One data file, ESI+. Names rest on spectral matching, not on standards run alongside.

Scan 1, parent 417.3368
MAIN PEAKS: 399.325 [C27H43O2+ (loss of H2O)],215.182 [C16H23+],161.133 [C12H17+],147.119 [C11H15+],135.118 [C10H15+],133.103 [C10H13+],121.101 [C9H13+],95.085 [C7H11+]
OTHER PEAKS: 400.331,243.211 [C18H27+],163.148 [C12H19+],149.132 [C11H17+],145.102 [C11H13+],109.103 [C8H13+]
Best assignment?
Composition C27H45O3+; not identified further. Class: Steroids and steroid derivatives. Confidence 1.00. tR 7.0 min.

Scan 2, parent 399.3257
MAIN PEAKS: 399.328 [C27H43O2+ (precursor)],215.182 [C16H23+],175.148 [C13H19+],163.151,161.133 [C12H17+],159.118 [C12H15+],149.134 [C11H17+],147.117 [C11H15+],135.117 [C10H15+],133.102 [C10H13+],121.102 [C9H13+],119.086 [C9H11+],109.103 [C8H13+],95.086 [C7H11+]
What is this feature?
Composition C27H43O2+; not identified further. Class: Steroids and steroid derivatives. Confidence 0.97. tR 6.9 min.

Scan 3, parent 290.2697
MAIN PEAKS: 290.268 [C16H36NO3+ (precursor)],242.249 [C15H32NO+ (loss of CH4O2)]
OTHER PEAKS: 272.260 [C16H34NO2+ (loss of H2O)],243.262,169.101,158.108,131.087,119.085 [C9H11+],109.099,107.083,91.054 [C7H7+],88.077 [C4H10NO+]
What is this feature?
Best ion formula, uncertain: C16H36NO3+. Confidence 0.50. tR 5.4 min.
Ranked candidates for C16H36NO3 [M]+: 0.43 dodecyl-hydroxy-bis(2-hydroxyethyl)azanium, CCCCCCCCCCCC[N+](O)(CCO)CCO; 0.57 other

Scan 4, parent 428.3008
MAIN PEAKS: 242.176 [C13H24NO3+],144.103 [C7H14NO2+],126.093 [C7H12NO+],118.087 [C5H12NO2+]
OTHER PEAKS: 428.299 [C23H42NO6+ (precursor)],411.324,383.174,356.243 [C19H34NO5+ (loss of C4H8O)],298.242 [C17H32NO3+],198.150 [C11H20NO2+],196.141,186.151 [C10H20NO2+],116.070 [C5H10NO2+],101.058
Best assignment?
Best ion formula, uncertain: C23H42NO6+. Confidence 0.77. tR 4.3 min.

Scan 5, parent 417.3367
MAIN PEAKS: 381.319 [C27H41O+ (loss of 2 H2O)],145.102 [C11H13+],119.086 [C9H11+]
OTHER PEAKS: 399.327 [C27H43O2+ (loss of H2O)],253.196,251.179,225.166 [C17H21+],183.120,173.135 [C13H17+],169.102 [C13H13+],159.118 [C12H15+],143.087 [C11H11+],135.081 [C9H11O+],107.086 [C8H11+]
Which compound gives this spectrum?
Composition C27H45O3+; not identified further. Class: Steroids and steroid derivatives. Confidence 1.00. tR 5.9 min.

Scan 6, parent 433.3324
MAIN PEAKS: 398.312,397.310 [C27H41O2+ (loss of 2 H2O)]
OTHER PEAKS: 415.319,303.230,255.210 [C19H27+],241.195 [C18H25+],227.179,215.178,213.164 [C16H21+],199.149 [C15H19+],173.133 [C13H17+],161.133 [C12H17+],159.118 [C12H15+],145.102 [C11H13+]
What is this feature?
Level 2: trihydroxycholestanoic acid | C27H46O5 | [M+H-H2O]+ | C1CC2(C)C(CC1O)CC(O)C1C2CC(O)C2(C)C(C(C)CCCC(C)C(=O)O)CCC12. (Lipids and lipid-like molecules > Steroids and steroid derivatives). tR 6.6 min.

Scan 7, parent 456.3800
MAIN PEAKS: 456.379 [C25H50N3O4+ (precursor)],439.355 [C25H47N2O4+ (loss of NH3)],298.238 [C17H32NO3+]
OTHER PEAKS: 440.354 [C24H46N3O4+ (loss of CH4)],438.369 [C25H48N3O3+ (loss of H2O)],299.245,280.228 [C17H30NO2+],216.209 [C11H26N3O+],199.183 [C11H23N2O+],171.149,142.122 [C8H16NO+],123.080,109.102,95.088
What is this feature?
C25H50N3O4+; most likely C25H49N3O4 as [M+H]+. No structure assigned. Class: Fatty Acyls. Confidence 0.84. tR 4.6 min.

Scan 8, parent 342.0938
MAIN PEAKS: 296.089 [C13H18N3OS2+ (loss of CH2O2)],197.020 [C8H9N2S2+]
OTHER PEAKS: 342.094 [C14H20N3O3S2+ (precursor)],297.094,214.181,199.016,198.023,158.065 [C7H12NOS+],141.979 [C5H4NS2+],139.034 [C6H7N2S+],123.118,123.081 [C8H11O+],121.103,109.101
What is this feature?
C14H20N3O3S2+; most likely C14H19N3O3S2 as [M+H]+. No structure assigned. Confidence 0.94. tR 4.6 min.
Ranked candidates for C14H19N3O3S2 [M+H]+: 0.11 CCc1nc(C2=NC(C(=O)NC(C(=O)O)C(C)C)CS2)cs1 (in silico); 0.89 other

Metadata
Sample origin: Ceratotherium simum simum
MS platform: maXis
Preparation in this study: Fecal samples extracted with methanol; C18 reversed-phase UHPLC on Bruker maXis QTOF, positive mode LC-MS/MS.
Sample: material: feces; method: C18 UHPLC, Bruker maXis QTOF, positive mode; extract: methanol
Data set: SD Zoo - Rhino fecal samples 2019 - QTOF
Keywords: rhino, transition, fecal metabolome
Accession: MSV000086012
